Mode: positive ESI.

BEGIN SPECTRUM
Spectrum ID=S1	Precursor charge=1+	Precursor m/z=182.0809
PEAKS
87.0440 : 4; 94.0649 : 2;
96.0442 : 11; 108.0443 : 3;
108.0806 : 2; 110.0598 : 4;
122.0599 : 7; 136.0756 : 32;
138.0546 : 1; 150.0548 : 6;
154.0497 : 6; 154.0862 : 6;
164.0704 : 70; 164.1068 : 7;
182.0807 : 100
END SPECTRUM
Likely formula C9H11NO3 ([M+H]+, ion C9H12NO3+). (p = 0.94). RT = 0.5 min.
Fragment ions: 87.0440 C4H7O2+ (loss of C5H5NO) | 96.0442 C5H6NO+ (loss of C4H6O2) | 110.0598 C6H8NO+ (loss of C3H4O2) | 122.0599 C7H8NO+ (loss of C2H4O2) | 136.0756 C8H10NO+ (loss of CH2O2) | 150.0548 C8H8NO2+ (loss of CH4O) | 154.0497 C7H8NO3+ (loss of C2H4) | 154.0862 C8H12NO2+ (loss of CO) | 164.0704 C9H10NO2+ (loss of H2O) | 182.0807 C9H12NO3+ (precursor)

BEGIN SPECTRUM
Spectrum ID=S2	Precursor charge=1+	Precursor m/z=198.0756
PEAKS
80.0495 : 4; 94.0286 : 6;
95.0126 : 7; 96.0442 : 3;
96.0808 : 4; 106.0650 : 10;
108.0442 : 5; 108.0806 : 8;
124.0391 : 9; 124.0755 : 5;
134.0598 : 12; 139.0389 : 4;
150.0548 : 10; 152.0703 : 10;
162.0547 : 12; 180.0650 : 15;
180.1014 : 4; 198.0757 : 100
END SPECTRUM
Composition C9H12NO4+; not identified further. (p = 0.94). RT = 0.5 min.
Fragment ions: 80.0495 C5H6N+ | 94.0286 C5H4NO+ | 95.0126 C5H3O2+ | 96.0442 C5H6NO+ | 96.0808 C6H10N+ | 106.0650 C7H8N+ (loss of C2H4O4) | 108.0442 C6H6NO+ (loss of C3H6O3) | 108.0806 C7H10N+ (loss of C2H2O4) | 124.0391 C6H6NO2+ (loss of C3H6O2) | 124.0755 C7H10NO+ (loss of C2H2O3) | 134.0598 C8H8NO+ (loss of CH2O2 + H2O) | 139.0389 C7H7O3+ (loss of C2H5NO) | 150.0548 C8H8NO2+ (loss of CH4O2) | 152.0703 C8H10NO2+ (loss of CH2O2) | 162.0547 C9H8NO2+ (loss of 2 H2O) | 180.0650 C9H10NO3+ (loss of H2O) | 198.0757 C9H12NO4+ (precursor)

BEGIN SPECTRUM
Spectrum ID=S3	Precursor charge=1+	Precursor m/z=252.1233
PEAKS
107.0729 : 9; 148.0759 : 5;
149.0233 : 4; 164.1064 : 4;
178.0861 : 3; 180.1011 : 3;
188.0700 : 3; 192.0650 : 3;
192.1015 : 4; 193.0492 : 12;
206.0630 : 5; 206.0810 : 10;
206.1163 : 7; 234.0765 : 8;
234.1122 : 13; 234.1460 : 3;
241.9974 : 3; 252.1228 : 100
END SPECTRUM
Composition C13H18NO4+; not identified further. (p = 0.99). RT = 0.6 min.
Fragment ions: 107.0729 C7H9N+• | 148.0759 C9H10NO+ | 149.0233 C8H5O3+ | 164.1064 C10H14NO+ (loss of C3H4O3) | 178.0861 C10H12NO2+ (loss of C3H6O2) | 180.1011 C10H14NO2+ (loss of C3H4O2) | 188.0700 C11H10NO2+ (loss of C2H8O2) | 192.0650 C10H10NO3+ (loss of C3H8O) | 192.1015 C11H14NO2+ (loss of C2H4O2) | 193.0492 C10H9O4+ (loss of C3H9N) | 206.0810 C11H12NO3+ (loss of C2H6O) | 234.1122 C13H16NO3+ (loss of H2O) | 252.1228 C13H18NO4+ (precursor)

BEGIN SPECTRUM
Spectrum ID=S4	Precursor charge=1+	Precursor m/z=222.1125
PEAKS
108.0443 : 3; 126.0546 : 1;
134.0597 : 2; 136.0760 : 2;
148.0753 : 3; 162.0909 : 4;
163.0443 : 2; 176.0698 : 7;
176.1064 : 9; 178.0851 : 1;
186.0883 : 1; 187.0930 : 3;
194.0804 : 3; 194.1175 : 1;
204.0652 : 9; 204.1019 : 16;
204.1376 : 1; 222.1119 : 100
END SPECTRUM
Composition C12H16NO3+; not identified further. (p = 1.00). RT = 0.6 min.
Fragment ions: 108.0443 C6H6NO+ | 126.0546 C6H8NO2+ (loss of C6H8O) | 134.0597 C8H8NO+ (loss of C4H8O2) | 136.0760 C8H10NO+ (loss of C4H6O2) | 148.0753 C9H10NO+ (loss of C3H6O2) | 162.0909 C10H12NO+ (loss of C2H4O2) | 176.0698 C10H10NO2+ (loss of C2H6O) | 176.1064 C11H14NO+ (loss of CH2O2) | 178.0851 C10H12NO2+ (loss of C2H4O) | 194.0804 C10H12NO3+ (loss of C2H4) | 194.1175 C11H16NO2+ (loss of CO) | 204.1019 C12H14NO2+ (loss of H2O) | 222.1119 C12H16NO3+ (precursor)

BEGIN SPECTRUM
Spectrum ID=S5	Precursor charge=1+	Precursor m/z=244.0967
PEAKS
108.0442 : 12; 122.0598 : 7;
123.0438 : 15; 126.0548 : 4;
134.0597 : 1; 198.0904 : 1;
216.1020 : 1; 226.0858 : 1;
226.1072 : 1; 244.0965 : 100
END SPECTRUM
Likely formula C14H13NO3 ([M+H]+, ion C14H14NO3+). (p = 0.82). RT = 0.6 min.
Fragment ions: 108.0442 C6H6NO+ | 122.0598 C7H8NO+ | 123.0438 C7H7O2+ | 126.0548 C6H8NO2+ | 134.0597 C8H8NO+ | 198.0904 C13H12NO+ (loss of CH2O2) | 244.0965 C14H14NO3+ (precursor)

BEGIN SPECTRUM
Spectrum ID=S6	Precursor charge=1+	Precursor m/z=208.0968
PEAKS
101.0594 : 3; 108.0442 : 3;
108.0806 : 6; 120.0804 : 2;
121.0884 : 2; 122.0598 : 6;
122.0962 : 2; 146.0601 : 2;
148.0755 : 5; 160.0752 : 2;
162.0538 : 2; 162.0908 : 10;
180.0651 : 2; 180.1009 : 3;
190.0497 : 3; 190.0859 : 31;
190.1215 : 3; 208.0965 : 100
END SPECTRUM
Composition C11H14NO3+; not identified further. (p = 1.00). RT = 0.6 min.
Fragment ions: 101.0594 C5H9O2+ | 108.0442 C6H6NO+ | 108.0806 C7H10N+ | 120.0804 C8H10N+ (loss of C3H4O3) | 122.0598 C7H8NO+ (loss of C4H6O2) | 122.0962 C8H12N+ (loss of C3H2O3) | 146.0601 C9H8NO+ (loss of C2H6O2) | 148.0755 C9H10NO+ (loss of C2H4O2) | 160.0752 C10H10NO+ (loss of CH4O2) | 162.0538 C9H8NO2+ (loss of C2H6O) | 162.0908 C10H12NO+ (loss of CH2O2) | 180.0651 C9H10NO3+ (loss of C2H4) | 180.1009 C10H14NO2+ (loss of CO) | 190.0859 C11H12NO2+ (loss of H2O) | 208.0965 C11H14NO3+ (precursor)

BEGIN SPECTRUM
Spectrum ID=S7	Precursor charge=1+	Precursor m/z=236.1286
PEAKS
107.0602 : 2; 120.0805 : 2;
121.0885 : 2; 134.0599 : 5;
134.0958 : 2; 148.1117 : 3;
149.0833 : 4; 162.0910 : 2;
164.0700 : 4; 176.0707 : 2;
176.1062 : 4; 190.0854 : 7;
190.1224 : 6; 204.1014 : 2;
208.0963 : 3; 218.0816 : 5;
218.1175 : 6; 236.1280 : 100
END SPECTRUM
Composition C13H18NO3+; not identified further. (p = 0.91). RT = 0.6 min.
Fragment ions: 120.0805 C8H10N+ | 121.0885 C8H11N+• | 134.0599 C8H8NO+ | 134.0958 C9H12N+ | 148.1117 C10H14N+ (loss of C3H4O3) | 149.0833 C9H11NO+• | 162.0910 C10H12NO+ (loss of C3H6O2) | 164.0700 C9H10NO2+ (loss of C4H8O) | 176.0707 C10H10NO2+ (loss of C3H8O) | 176.1062 C11H14NO+ (loss of C2H4O2) | 190.0854 C11H12NO2+ (loss of C2H6O) | 190.1224 C12H16NO+ (loss of CH2O2) | 204.1014 C12H14NO2+ (loss of CH4O) | 208.0963 C11H14NO3+ (loss of C2H4) | 218.1175 C13H16NO2+ (loss of H2O) | 236.1280 C13H18NO3+ (precursor)

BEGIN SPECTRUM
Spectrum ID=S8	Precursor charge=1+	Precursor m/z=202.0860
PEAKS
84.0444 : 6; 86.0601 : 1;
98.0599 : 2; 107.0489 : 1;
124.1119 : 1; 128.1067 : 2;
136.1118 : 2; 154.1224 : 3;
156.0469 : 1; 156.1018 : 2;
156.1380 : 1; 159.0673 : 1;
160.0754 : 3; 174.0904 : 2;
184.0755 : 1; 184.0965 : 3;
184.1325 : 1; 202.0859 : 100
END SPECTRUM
Composition C12H12NO2+; not identified further. (p = 0.94). RT = 0.7 min.
Fragment ions: 84.0444 C4H6NO+ | 86.0601 C4H8NO+ | 98.0599 C5H8NO+ | 107.0489 C7H7O+ (loss of C5H5NO) | 159.0673 C10H9NO+• | 160.0754 C10H10NO+ (loss of C2H2O) | 174.0904 C11H12NO+ (loss of CO) | 184.0755 C12H10NO+ (loss of H2O) | 202.0859 C12H12NO2+ (precursor)

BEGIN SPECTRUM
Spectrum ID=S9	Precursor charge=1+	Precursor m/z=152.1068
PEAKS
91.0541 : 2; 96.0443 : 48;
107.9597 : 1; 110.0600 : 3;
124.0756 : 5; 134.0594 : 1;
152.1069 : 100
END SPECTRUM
Composition C9H14NO+; not identified further. (p = 1.00). RT = 0.7 min.
Ranked candidates for C9H13NO [M+H]+: N-butyl-1-(furan-2-yl)methanimine, CCCCN=Cc1ccco1, p=0.09 | 1-(furan-2-yl)-N-isobutylmethanimine, CC(C)CN=Cc1ccco1, p=0.03 | not listed, p=0.88
Fragment ions: 96.0443 C5H6NO+ (loss of C4H8) | 110.0600 C6H8NO+ (loss of C3H6) | 124.0756 C7H10NO+ (loss of C2H4) | 152.1069 C9H14NO+ (precursor)

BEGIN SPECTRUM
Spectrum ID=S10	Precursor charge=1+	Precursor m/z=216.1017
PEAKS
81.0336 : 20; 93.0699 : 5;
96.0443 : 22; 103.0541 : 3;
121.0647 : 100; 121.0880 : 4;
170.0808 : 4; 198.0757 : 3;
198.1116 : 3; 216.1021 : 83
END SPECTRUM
Likely formula C13H13NO2 ([M+H]+, ion C13H14NO2+). (p = 0.77). RT = 0.7 min.
Fragment ions: 81.0336 C5H5O+ | 93.0699 C7H9+ | 96.0443 C5H6NO+ | 121.0647 C8H9O+ (loss of C5H5NO) | 216.1021 C13H14NO2+ (precursor)

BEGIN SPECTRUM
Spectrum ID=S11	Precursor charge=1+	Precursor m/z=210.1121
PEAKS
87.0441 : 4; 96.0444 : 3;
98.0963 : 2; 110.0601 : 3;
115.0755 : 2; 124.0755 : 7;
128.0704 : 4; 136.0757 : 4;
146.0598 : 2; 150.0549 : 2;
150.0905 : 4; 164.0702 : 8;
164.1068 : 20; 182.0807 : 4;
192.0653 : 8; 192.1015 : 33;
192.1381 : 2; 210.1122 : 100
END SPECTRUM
Likely formula C11H15NO3 ([M+H]+, ion C11H16NO3+). (p = 0.84). RT = 0.7 min.
Fragment ions: 87.0441 C4H7O2+ | 96.0444 C5H6NO+ | 98.0963 C6H12N+ | 110.0601 C6H8NO+ | 115.0755 C6H11O2+ (loss of C5H5NO) | 124.0755 C7H10NO+ (loss of C4H6O2) | 128.0704 C6H10NO2+ (loss of C5H6O) | 136.0757 C8H10NO+ (loss of C3H6O2) | 146.0598 C9H8NO+ (loss of C2H8O2) | 150.0549 C8H8NO2+ (loss of C3H8O) | 150.0905 C9H12NO+ (loss of C2H4O2) | 164.0702 C9H10NO2+ (loss of C2H6O) | 164.1068 C10H14NO+ (loss of CH2O2) | 182.0807 C9H12NO3+ (loss of C2H4) | 192.1015 C11H14NO2+ (loss of H2O) | 210.1122 C11H16NO3+ (precursor)

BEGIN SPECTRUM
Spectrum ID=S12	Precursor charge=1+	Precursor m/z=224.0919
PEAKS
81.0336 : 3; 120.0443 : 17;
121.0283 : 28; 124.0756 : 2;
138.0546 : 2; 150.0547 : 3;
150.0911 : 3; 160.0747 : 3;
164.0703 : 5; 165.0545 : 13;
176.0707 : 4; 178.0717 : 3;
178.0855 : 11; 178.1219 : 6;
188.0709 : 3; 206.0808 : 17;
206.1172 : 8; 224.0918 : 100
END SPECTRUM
Likely formula C11H13NO4 ([M+H]+, ion C11H14NO4+). (p = 0.84). RT = 0.7 min.
Ranked candidates for C11H13NO4 [M+H]+: 2-[4,4-bis(hydroxymethyl)-5H-1,3-oxazol-2-yl]phenol, OCC1(CO)COC(c2ccccc2O)=N1, p=0.33 | not listed, p=0.67
Fragment ions: 81.0336 C5H5O+ | 120.0443 C7H6NO+ | 121.0283 C7H5O2+ | 124.0756 C7H10NO+ | 138.0546 C7H8NO2+ (loss of C4H6O2) | 150.0547 C8H8NO2+ (loss of C3H6O2) | 150.0911 C9H12NO+ (loss of C2H2O3) | 160.0747 C10H10NO+ (loss of CH2O2 + H2O) | 164.0703 C9H10NO2+ (loss of C2H4O2) | 165.0545 C9H9O3+ (loss of C2H5NO) | 176.0707 C10H10NO2+ (loss of CH4O2) | 178.0855 C10H12NO2+ (loss of CH2O2) | 188.0709 C11H10NO2+ (loss of 2 H2O) | 206.0808 C11H12NO3+ (loss of H2O) | 224.0918 C11H14NO4+ (precursor)

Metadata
Organism listed for the study: Homo sapiens
Acquired on: Q Exactive
Preparation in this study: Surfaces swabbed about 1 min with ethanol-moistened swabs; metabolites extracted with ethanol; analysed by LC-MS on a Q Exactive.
Extract: ethanol
Material: surface swab
Setting: house
Data set: Homechem LCMS data
Tags: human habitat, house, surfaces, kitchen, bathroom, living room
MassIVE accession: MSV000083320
